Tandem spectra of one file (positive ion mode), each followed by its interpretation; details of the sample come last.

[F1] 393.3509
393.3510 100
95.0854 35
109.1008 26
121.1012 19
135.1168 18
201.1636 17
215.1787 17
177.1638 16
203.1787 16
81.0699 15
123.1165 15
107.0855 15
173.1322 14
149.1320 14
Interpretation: Composition C29H45+; not identified further. Another ion of the same compound would help confirm this. RT = 7.9 min.
Peaks: 393.3510: C29H45+ (precursor); 215.1787: C16H23+ loss of C13H22; 203.1787: C15H23+ loss of C14H22; 201.1636: C15H21+ loss of C14H24; 177.1638: C13H21+; 173.1322: C13H17+; 149.1320: C11H17+; 135.1168: C10H15+; 123.1165: C9H15+; 121.1012: C9H13+; 109.1008: C8H13+; 107.0855: C8H11+; 95.0854: C7H11+; 81.0699: C6H9+

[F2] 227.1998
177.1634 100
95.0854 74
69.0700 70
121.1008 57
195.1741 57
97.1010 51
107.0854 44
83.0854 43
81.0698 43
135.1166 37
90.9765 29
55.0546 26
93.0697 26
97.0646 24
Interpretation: Composition C14H27O2+; not identified further. Likely class: Fatty Acyls. RT = 8.0 min.
Peaks: 195.1741: C13H23O+ loss of CH4O; 177.1634: C13H21+ loss of CH6O2; 121.1008: C9H13+ loss of C5H14O2; 107.0854: C8H11+ loss of C6H16O2; 97.1010: C7H13+ loss of C7H14O2; 97.0646: C6H9O+ loss of C8H18O; 95.0854: C7H11+ loss of C7H16O2; 93.0697: C7H9+ loss of C7H18O2; 83.0854: C6H11+ loss of C8H16O2; 81.0698: C6H9+ loss of C8H18O2; 69.0700: C5H9+ loss of C9H18O2; 55.0546: C4H7+ loss of C10H20O2

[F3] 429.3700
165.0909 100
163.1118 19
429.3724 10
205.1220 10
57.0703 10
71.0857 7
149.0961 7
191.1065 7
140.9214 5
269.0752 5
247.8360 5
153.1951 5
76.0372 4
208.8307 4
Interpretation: Composition C29H49O2+; not identified further. Likely class: Prenol lipids. RT = 10.1 min.
Candidates for C29H48O2 [M+H]+, with the chance of each: Cc1c(C)c2c(c(C)c1O)CCC(C)(C=CCC(C)CCCC(C)CCCC(C)C)O2: 0.26; something else: 0.74
Peaks: 429.3724: C29H49O2+ (precursor); 205.1220: C13H17O2+; 191.1065: C12H15O2+; 165.0909: C10H13O2+; 163.1118: C11H15O+; 149.0961: C10H13O+; 71.0857: C5H11+; 57.0703: C4H9+

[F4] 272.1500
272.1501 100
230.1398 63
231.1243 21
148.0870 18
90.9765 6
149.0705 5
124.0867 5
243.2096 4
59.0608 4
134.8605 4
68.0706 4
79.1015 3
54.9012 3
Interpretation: Composition C14H18N5O+; not identified further. Another ion of the same compound would help confirm this. RT = 11.8 min.
Peaks: 272.1501: C14H18N5O+ (precursor); 231.1243: C12H15N4O+ loss of C2H3N; 230.1398: C12H16N5+ loss of C2H2O; 149.0705: C8H9N2O+ loss of C6H9N3; 148.0870: C8H10N3+ loss of C6H8N2O; 124.0867: C6H10N3+ loss of C8H8N2O; 59.0608: C2H7N2+

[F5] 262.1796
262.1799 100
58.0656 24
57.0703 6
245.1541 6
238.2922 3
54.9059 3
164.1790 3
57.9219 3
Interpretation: Composition C16H24NO2+; not identified further. RT = 11.8 min.
Peaks: 262.1799: C16H24NO2+ (precursor); 245.1541: C16H21O2+ loss of NH3; 58.0656: C3H8N+; 57.0703: C4H9+

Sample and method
Species: Mus musculus
MS platform: Q Exactive
Material: feces
Time: day 48
Treatment: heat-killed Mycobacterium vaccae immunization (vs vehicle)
Strain: C57BL/6N
Social defeat: SD
Latitude and longitude as deposited: 40.10 N, 107.25 W
Method: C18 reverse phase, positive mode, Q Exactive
Setting: normal light:dark cycle
Project: ONR Primary - Stool
Keywords: GNPS, stool, sleep, metabolomics
Repository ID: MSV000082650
